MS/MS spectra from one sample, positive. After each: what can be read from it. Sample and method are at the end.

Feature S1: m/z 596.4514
104.1059 (53, C5H14NO+), 111.0795 (45, C7H11O+), 156.1010 (205, C8H14NO2+), 225.9000 (28), 237.1834 (21), 284.2210 (64, C16H30NO3+), 294.2052 (95, C17H28NO3+), 295.2251 (57, C18H31O3+), 312.2154 (318, C17H30NO4+), 324.2529 (37, C19H34NO3+), 500.4096 (48), 518.4214 (66), 536.4333 (29), 542.4171 (134, C34H56NO4+), 560.3602 (26), 560.4282 (590, C34H58NO5+), 578.4392 (836, C34H60NO6+), 596.4517 (999, C34H62NO7+ precursor)
Annotation?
Composition C34H62NO7+; not identified further. Confidence 0.91. Eluted at 520 s.

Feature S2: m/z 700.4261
87.0436 (102, C4H7O2+), 89.0592 (540, C4H9O2+), 105.0693 (999, C8H9+), 107.0699 (51, C4H11O3+), 121.0643 (103, C8H9O+), 130.0854 (37), 131.0699 (47, C6H11O3+), 131.0847 (91, C10H11+), 133.0854 (531, C6H13O3+), 147.0800 (52, C10H11O+), 149.0953 (27), 165.0903 (117, C10H13O2+), 177.1117 (117, C8H17O4+), 191.1055 (27), 209.1172 (47, C12H17O3+), 225.1266 (420, C16H17O+), 251.1427 (37), 269.1527 (438, C18H21O2+)
Which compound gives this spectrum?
Ion C36H62NO12+, likely [M+NH4]+ of C36H58O12; structure open. Confidence 0.93. Eluted at 520 s.

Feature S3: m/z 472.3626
131.1175 (11), 132.1210 (5), 144.1021 (10, C7H14NO2+), 150.0423 (5), 234.0548 (5), 236.1495 (16), 394.1267 (6), 403.3669 (14), 454.2021 (8), 456.0010 (15), 456.9052 (6), 472.3614 (999, C26H50NO6+ precursor)
Identity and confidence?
Fragments are those of a lyso-DGTS or lyso-DGTA betaine lipid. Mass fits LDGTS 16:1, C26H49NO6, as [M+H]+. Eluted at 541 s.

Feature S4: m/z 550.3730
91.0537 (5, C7H7+), 93.0693 (6, C7H9+), 103.0384 (6, C4H7O3+), 104.1065 (10, C5H14NO+), 119.0850 (6, C9H11+), 131.0850 (7, C10H11+), 550.3721 (999, C31H52NO7+ precursor)
Identity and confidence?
Precursor ion composition C31H52NO7+; no structure assigned. Eluted at 541 s.

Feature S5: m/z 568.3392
79.0541 (32), 86.0957 (39), 87.0437 (39), 91.0542 (19), 93.0696 (25), 95.0853 (29), 104.1067 (37), 108.0885 (27), 119.0852 (28), 121.0998 (18), 131.0852 (48, C10H11+), 145.1006 (30), 169.0867 (19), 184.0727 (999, C5H15NO4P+), 302.9898 (25), 353.1805 (20), 469.0928 (18), 552.0034 (20)
What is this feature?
Fragments are those of a lysophosphatidylcholine. Mass fits LPC 22:6, C30H50NO7P, as [M+H]+. Eluted at 544 s.

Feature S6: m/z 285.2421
57.0332 (21, C3H5O+), 57.0696 (56, C4H9+), 69.0695 (33, C5H9+), 71.0852 (120, C5H11+), 81.0695 (64, C6H9+), 83.0851 (31, C6H11+), 85.1008 (105, C6H13+), 95.0851 (132, C7H11+), 97.1007 (41, C7H13+), 109.1007 (83, C8H13+), 111.1164 (36, C8H15+), 123.1164 (50, C9H15+), 137.1322 (26, C10H17+), 211.2051 (75, C14H27O+), 225.1269 (28), 229.2158 (122, C14H29O2+), 247.2263 (20, C14H31O3+), 285.2419 (999, C17H33O3+ precursor)
Best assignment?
Composition C17H33O3+; not identified further. Confidence 1.00. Eluted at 552 s.

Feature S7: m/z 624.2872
156.1015 (56, C8H14NO2+), 434.2641 (42), 490.2893 (61, C35H37FN+), 507.3045 (45), 508.2997 (203, C35H39FNO+), 509.3027 (31), 524.3115 (22), 525.3158 (358, C36H42FO2+), 526.2119 (25), 526.2418 (20), 526.3106 (999, C35H41FNO2+), 527.3132 (188), 532.2380 (29), 588.2666 (57, C36H40ClFNO3+), 605.2807 (22), 606.2771 (121, C36H42ClFNO4+), 607.2786 (22), 624.2862 (446, C36H44ClFNO5+ precursor)
Identity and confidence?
Level 4: C36H44ClFNO5+. Eluted at 561 s.

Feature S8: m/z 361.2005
121.1008 (118, C9H13+), 213.1271 (74, C15H17O+), 227.1423 (69, C16H19O+), 241.1217 (82, C16H17O2+), 241.1581 (74, C17H21O+), 251.1436 (70), 255.1385 (75), 269.1531 (156, C18H21O2+), 273.1109 (128, C16H17O4+), 283.1686 (133, C19H23O2+), 287.1652 (221), 301.1808 (235), 311.1651 (151), 329.1743 (999, C20H25O4+), 329.2105 (114), 343.1920 (110), 343.2286 (90), 361.2045 (784)
What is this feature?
Ion C21H29O5+, likely [M+H]+ of C21H28O5; structure open. Confidence 0.79. Eluted at 569 s.

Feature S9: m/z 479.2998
83.0486 (198, C5H7O+), 93.0693 (157, C7H9+), 107.0848 (157, C8H11+), 109.1007 (627, C8H13+), 123.1162 (230, C9H15+), 135.0795 (146, C9H11O+), 145.1007 (271, C11H13+), 151.1112 (346, C10H15O+), 159.1166 (202, C12H15+), 187.1116 (226, C13H15O+), 193.1584 (532, C13H21O+), 205.1218 (290, C13H17O2+), 219.1733 (190, C15H23O+), 229.1202 (210), 237.1847 (255, C15H25O2+), 443.3540 (177), 447.2727 (187, C26H39O6+), 479.2967 (999, C27H43O7+ precursor)
What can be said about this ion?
Composition C27H43O7+; not identified further. Confidence 0.96. Eluted at 569 s.
Ranked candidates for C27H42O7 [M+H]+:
CC=CCCC1CC=CC(O)C(C)(C)C(=O)C(C)C=C(C)C2(C)CC(O)CC(O)(CC(=O)O1)O2, p=8%
20,21-didehydroacutiphycin, CC=CCCC1CC=C(C)C(O)C(C)(C)C(=O)C(C)C=C(C)C2CC(O)CC(O)(CC(=O)O1)O2, p=6%
none of these, p=86%

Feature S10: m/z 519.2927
109.1011 (9, C8H13+), 111.9431 (6), 133.1003 (9, C10H13+), 159.1182 (6), 165.0910 (9, C10H13O2+), 253.1596 (7), 291.1201 (14), 303.1576 (18, C18H23O4+), 375.1803 (17), 385.2764 (9), 393.1870 (50, C19H30NaO7+), 411.2514 (16, C26H35O4+), 415.2096 (8), 429.2599 (137, C24H38NaO5+), 483.2793 (10), 501.2800 (129, C27H42NaO7+), 504.0045 (16), 519.2938 (999, C27H44NaO8+ precursor)
Identity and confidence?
Ion C27H44NaO8+, likely [M+Na]+ of C27H44O8; structure open. Confidence 0.94. Eluted at 570 s.

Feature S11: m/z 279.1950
145.1008 (47, C11H13+), 159.1164 (45, C12H15+), 177.0904 (14), 191.1062 (67, C12H15O2+), 201.1633 (108, C15H21+), 205.1218 (52, C13H17O2+), 219.1353 (11), 219.1738 (58, C15H23O+), 229.1579 (21), 237.1271 (11), 247.1310 (12), 247.1686 (999, C16H23O2+), 251.1424 (111), 260.0247 (11), 279.1961 (26, C17H27O3+ precursor)
What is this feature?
Composition C17H27O3+; not identified further. Confidence 1.00. Eluted at 573 s.

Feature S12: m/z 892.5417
57.9752 (64), 68.0348 (65), 87.0439 (162, C4H7O2+), 89.0592 (443), 105.0693 (999, C8H9+), 118.8889 (72), 121.0646 (161, C8H9O+), 131.0859 (154, C10H11+), 133.0851 (394), 147.0804 (453, C10H11O+), 149.0962 (108, C10H13O+), 177.1112 (69), 225.1266 (546, C16H17O+), 373.2147 (77, C26H29O2+), 391.7814 (65), 634.7632 (73), 724.9436 (108), 756.7194 (66)
What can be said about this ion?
Ion C48H78NO14+, likely [M+NH4]+ of C48H74O14; structure open. Confidence 0.92. Eluted at 577 s.
Ranked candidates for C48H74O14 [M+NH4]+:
CC(c1ccccc1)c1ccc(OCCOCCOCCOCCOCCOCCOCCOCCOCCOCCOCCOCCOCCO)c(C(C)c2ccccc2)c1, p=30%
none of these, p=70%

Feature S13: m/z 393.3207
57.0695 (80, C4H9+), 71.0851 (131, C5H11+), 73.0643 (30), 85.1007 (179, C6H13+), 89.0592 (999), 97.1007 (34), 107.0697 (99, C4H11O3+), 109.1007 (32), 130.0856 (74), 133.0854 (669), 151.0959 (79, C6H15O4+), 177.1115 (110), 195.1225 (52, C8H19O5+), 239.1484 (113, C10H23O6+), 333.1826 (31), 375.2666 (55), 383.9987 (49), 393.3166 (81, C21H45O6+ precursor)
Annotation?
Ion C21H45O6+, likely [M+H]+ of C21H44O6; structure open. Confidence 0.95. Eluted at 597 s.
Ranked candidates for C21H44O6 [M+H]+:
2-[2-[2-[2-(2-undecoxyethoxy)ethoxy]ethoxy]ethoxy]ethanol, CCCCCCCCCCCOCCOCCOCCOCCOCCO, p=51%
CCCCCCCCC(C)COCCOCCOCCOCCOCCO, p=4%
CCCCCCCC(C)CCOCCOCCOCCOCCOCCO, p=3%
CCCCCCC(C)CCCOCCOCCOCCOCCOCCO, p=3%
none of these, p=39%

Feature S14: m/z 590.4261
71.0851 (237, C5H11+), 85.1007 (224, C6H13+), 87.0434 (115, C4H7O2+), 89.0591 (930), 107.0697 (102, C4H11O3+), 121.0642 (340, C8H9O+), 130.0860 (67), 131.0703 (57, C6H11O3+), 133.0853 (999), 135.0802 (64, C9H11O+), 147.0800 (199, C10H11O+), 149.0955 (160, C10H13O+), 163.1110 (96, C11H15O+), 165.0903 (375, C10H13O2+), 177.1116 (176), 209.1165 (166, C12H17O3+), 247.2046 (607, C17H27O+), 291.2310 (777, C19H31O2+)
Best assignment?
Composition C31H60NO9+; not identified further. Confidence 1.00. Eluted at 600 s.

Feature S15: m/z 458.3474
71.0851 (272, C5H11+), 85.1008 (212, C6H13+), 89.0593 (798), 109.1003 (82, C8H13+), 121.0644 (610, C8H9O+), 133.0856 (999), 139.0759 (91), 147.0801 (133, C10H11O+), 165.0906 (902, C10H13O2+), 177.1118 (184), 209.1168 (391, C12H17O3+), 222.0394 (226), 227.1267 (128, C12H19O4+), 247.2054 (378, C17H27O+), 271.1540 (106), 291.2314 (543), 315.1796 (955, C16H27O6+), 426.2291 (152)
Identity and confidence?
Composition C25H48NO6+; not identified further. Confidence 1.00. Eluted at 602 s.

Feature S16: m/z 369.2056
133.1006 (206, C10H13+), 147.0798 (97, C10H11O+), 149.0591 (519, C9H9O2+), 175.0748 (193, C11H11O2+), 189.0905 (201, C12H13O2+), 199.1112 (585, C14H15O+), 217.0852 (683, C13H13O3+), 249.1111 (430, C14H17O4+), 269.1526 (231, C18H21O2+), 277.1576 (130, C20H21O+), 291.1733 (130, C21H23O+), 295.1684 (242, C20H23O2+), 309.1845 (209, C21H25O2+), 319.1691 (144), 324.3250 (112), 327.0771 (276), 337.1791 (446, C22H25O3+), 369.2053 (999, C23H29O4+ precursor)
Which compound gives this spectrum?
Composition C23H29O4+; not identified further. Confidence 0.97. Eluted at 605 s.

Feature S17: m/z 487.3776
69.0694 (166, C5H9+), 81.0695 (121, C6H9+), 83.0850 (253, C6H11+), 85.1006 (113, C6H13+), 95.0849 (294, C7H11+), 97.1006 (541, C7H13+), 109.1005 (999, C8H13+), 111.1162 (174, C8H15+), 123.1162 (733, C9H15+), 127.1111 (166, C8H15O+), 133.1006 (95, C10H13+), 141.1266 (139, C9H17O+), 179.1788 (304, C13H23+), 203.1063 (127, C13H15O2+), 275.1630 (737, C17H23O3+), 437.3415 (120), 455.3519 (178), 487.3756 (896, C31H51O4+ precursor)
What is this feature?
Composition C31H51O4+; not identified further. Confidence 1.00. Eluted at 623 s.

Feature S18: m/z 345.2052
121.1007 (51, C9H13+), 123.0799 (21), 135.0798 (49, C9H11O+), 153.0540 (149, C8H9O3+), 173.1319 (34), 181.0853 (202, C10H13O3+), 189.1268 (52, C13H17O+), 191.1424 (999, C13H19O+), 211.0959 (39), 217.1215 (44, C14H17O2+), 227.0903 (31), 275.1269 (98, C16H19O4+), 289.1419 (42, C17H21O4+), 313.1792 (142, C20H25O3+), 313.2151 (24), 327.1960 (29), 331.1904 (32), 345.2067 (551, C21H29O4+ precursor)
Annotation?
Composition C21H29O4+; not identified further. Confidence 1.00. Eluted at 626 s.

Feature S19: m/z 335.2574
81.0693 (227, C6H9+), 89.0413 (261), 105.0693 (90, C8H9+), 117.0691 (107, C9H9+), 119.0847 (93, C9H11+), 129.0708 (164), 131.0849 (131, C10H11+), 133.1005 (129, C10H13+), 145.1004 (116, C11H13+), 159.1162 (129, C12H15+), 171.1160 (99, C13H15+), 173.1317 (123, C13H17+), 213.1629 (291), 227.1782 (102), 255.1736 (109, C18H23O+), 275.2360 (192, C19H31O+), 287.1998 (189, C19H27O2+), 303.2307 (999, C20H31O2+)
Best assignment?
Composition C21H35O3+; not identified further. Confidence 1.00. Eluted at 631 s.

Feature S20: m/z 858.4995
107.0855 (146, C8H11+), 121.0648 (152, C8H9O+), 133.1002 (194, C10H13+), 139.0746 (328, C8H11O2+), 149.0957 (243, C10H13O+), 161.0957 (171, C11H13O+), 165.0907 (148, C10H13O2+), 167.1065 (182, C10H15O2+), 177.0897 (174, C11H13O2+), 183.1014 (187, C10H15O3+), 191.1059 (162, C12H15O2+), 195.1008 (608, C11H15O3+), 209.1169 (153, C12H17O3+), 213.1111 (999, C11H17O4+), 257.1529 (305, C17H21O2+), 275.1624 (208, C17H23O3+), 293.1367 (200, C16H21O5+), 335.1473 (171, C18H23O6+)
Annotation?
Composition C47H72NO13+; not identified further. Confidence 0.97. Eluted at 638 s.

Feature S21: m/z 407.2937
69.0695 (187, C5H9+), 83.0851 (97, C6H11+), 125.1320 (97, C9H17+), 173.0956 (129, C12H13O+), 183.1166 (63, C14H15+), 199.1113 (330, C14H15O+), 213.1270 (68, C15H17O+), 225.1267 (58, C16H17O+), 227.1424 (95, C16H19O+), 237.1268 (281, C17H17O+), 263.1424 (136, C19H19O+), 264.1498 (44, C19H20O+•), 265.1581 (411, C19H21O+), 281.1529 (325, C19H21O2+), 283.1684 (51, C19H23O2+), 319.2043 (72, C23H27O+), 389.2828 (370, C28H37O+), 407.2939 (999, C28H39O2+ precursor)
Which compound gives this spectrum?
Composition C28H39O2+; not identified further. Confidence 0.97. Eluted at 641 s.

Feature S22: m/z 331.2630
95.0848 (22, C7H11+), 109.1006 (28, C8H13+), 119.0852 (20, C9H11+), 121.1009 (26, C9H13+), 133.1008 (35, C10H13+), 135.1163 (31, C10H15+), 137.0954 (20, C9H13O+), 147.1163 (74, C11H15+), 159.1163 (19, C12H15+), 161.1321 (37, C12H17+), 163.1116 (49, C11H15O+), 175.1477 (30, C13H19+), 191.1427 (38, C13H19O+), 271.1698 (38), 285.2569 (31, C21H33+), 303.2674 (308, C21H35O+), 313.2495 (33), 331.2625 (999, C22H35O2+ precursor)
What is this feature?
Composition C22H35O2+; not identified further. Confidence 1.00. Eluted at 654 s.

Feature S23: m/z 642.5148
57.0696 (82, C4H9+), 71.0851 (170, C5H11+), 73.0643 (50, C4H9O+), 83.0850 (41, C6H11+), 85.1008 (183, C6H13+), 87.0436 (73, C4H7O2+), 89.0592 (999, C4H9O2+), 97.1008 (63, C7H13+), 99.1161 (29), 107.0698 (101, C4H11O3+), 111.1163 (36), 117.0905 (88, C6H13O2+), 130.0859 (88), 131.0697 (29), 133.0855 (839, C6H13O3+), 151.0962 (23), 177.1116 (231, C8H17O4+), 221.1379 (22)
Annotation?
Composition C33H72NO10+; not identified further. Confidence 1.00. Eluted at 658 s.

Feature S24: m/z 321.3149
69.0695 (56, C5H9+), 71.0851 (27, C5H11+), 81.0695 (65, C6H9+), 83.0851 (127, C6H11+), 95.0851 (113, C7H11+), 97.1007 (155, C7H13+), 109.1007 (101, C8H13+), 111.0799 (30, C7H11O+), 111.1164 (104, C8H15+), 121.1007 (41, C9H13+), 123.1164 (62, C9H15+), 125.1320 (26, C9H17+), 135.1164 (74, C10H15+), 137.1320 (45, C10H17+), 149.1319 (52, C11H17+), 163.1479 (31, C12H19+), 303.3038 (228, C22H39+), 321.3141 (999, C22H41O+ precursor)
Best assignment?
Composition C22H41O+; not identified further. Confidence 1.00. Eluted at 698 s.

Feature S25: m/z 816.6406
83.0854 (58, C6H11+), 85.1007 (163, C6H13+), 87.0435 (163, C4H7O2+), 89.0592 (999, C4H9O2+), 93.0695 (35), 97.1011 (100, C7H13+), 107.0703 (80, C4H11O3+), 111.1166 (78, C8H15+), 117.0909 (113, C6H13O2+), 125.1323 (41, C9H17+), 130.0863 (90), 131.0706 (53, C6H11O3+), 133.0853 (880, C6H13O3+), 177.1114 (252, C8H17O4+), 224.7758 (38), 498.5919 (30), 536.9897 (44), 708.8817 (31)
Best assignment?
Ion C42H90NO13+, likely [M+NH4]+ of C42H86O13; structure open. Confidence 0.95. Eluted at 703 s.
Ranked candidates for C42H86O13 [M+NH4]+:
CCCCCCCCCCCCCCCCCCOCCOCCOCCOCCOCCOCCOCCOCCOCCOCCOCCOCCO, p=48%
CCCCCCCCC(CCCCCCCC)COCCOCCOCCOCCOCCOCCOCCOCCOCCOCCOCCOCCO, p=3%
none of these, p=49%

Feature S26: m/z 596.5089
57.0694 (70, C4H9+), 71.0850 (206, C5H11+), 73.0646 (35), 83.0850 (31), 85.1007 (187, C6H13+), 87.0437 (59, C4H7O2+), 89.0591 (999), 97.1008 (62, C7H13+), 99.1163 (21), 107.0698 (85, C4H11O3+), 111.1166 (47, C8H15+), 117.0906 (55, C6H13O2+), 129.0596 (22), 130.0854 (88), 133.0853 (819), 177.1115 (233), 327.2023 (60), 490.0262 (21)
Which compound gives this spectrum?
Ion C32H70NO8+, likely [M+NH4]+ of C32H66O8; structure open. Confidence 0.97. Eluted at 709 s.
Ranked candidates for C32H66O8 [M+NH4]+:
CCCCCCCCCCCCCCCCCCOCCOCCOCCOCCOCCOCCOCCO, p=51%
none of these, p=49%

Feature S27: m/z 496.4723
57.0699 (16), 71.0851 (40, C5H11+), 85.1007 (51, C6H13+), 89.0594 (19), 124.1118 (18), 133.0859 (28), 138.1273 (13), 163.1476 (23), 177.1118 (10), 180.1742 (281, C12H22N+), 190.1588 (21), 208.1691 (58, C13H22NO+), 226.1796 (999, C13H24NO2+), 268.2995 (56, C18H38N+), 270.3149 (227, C18H40N+), 283.1750 (10), 450.4665 (29), 478.4605 (81, C31H60NO2+)
Identity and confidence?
Ion C31H62NO3+, likely [M+H]+ of C31H61NO3; structure open. Confidence 0.99. Eluted at 739 s.
Ranked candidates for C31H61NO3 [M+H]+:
CCCCCCCCCCCCCCCCCCNC(=O)CCCCCCCCCCCC(=O)O (in silico), p=22%
none of these, p=78%

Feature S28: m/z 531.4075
57.0694 (72), 69.0695 (31), 71.0850 (128, C5H11+), 73.0279 (135, C3H5O2+), 77.0051 (32, C2H5OS+), 83.0850 (27, C6H11+), 85.1006 (133, C6H13+), 97.1005 (61, C7H13+), 99.1163 (14, C7H15+), 104.9998 (999, C3H5O2S+), 111.1161 (48, C8H15+), 123.0104 (91, C3H7O3S+), 146.0262 (36), 147.0467 (11), 159.0103 (14, C6H7O3S+), 177.0207 (26, C6H9O4S+), 273.1863 (15, C15H29O2S+), 345.2081 (43, C18H33O4S+)
Best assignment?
Level 3: C30H58O5S | [M+H]+ | C(CCCCOC(=O)CCSCCC(=O)OCCCCCCCCCCCC)CC(O)CCCCC or isomer Chain, branch and double-bond positions are not determined. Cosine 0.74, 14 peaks. Eluted at 751 s.

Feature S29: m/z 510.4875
57.0694 (18), 71.0850 (34), 85.1008 (35), 124.1119 (14), 163.1476 (26), 180.1740 (236, C12H22N+), 190.1594 (16), 208.1687 (61, C13H22NO+), 226.1516 (23), 226.1793 (999, C13H24NO2+), 259.1906 (12), 268.2990 (59, C18H38N+), 270.3145 (418, C18H40N+), 450.4636 (26), 478.4598 (114, C31H60NO2+), 510.4932 (15)
Annotation?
Ion C32H64NO3+, likely [M+H]+ of C32H63NO3; structure open. Confidence 0.98. Eluted at 811 s.

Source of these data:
Source given for the study: environmental samples
MS platform: LTQ Orbitrap Elite
This injection: setting: coastal pier, diel sampling; extract: PPL solid-phase extraction; material: seawater dissolved organic matter; method: positive mode DDA LC-MS/MS, LTQ Orbitrap Elite
Project: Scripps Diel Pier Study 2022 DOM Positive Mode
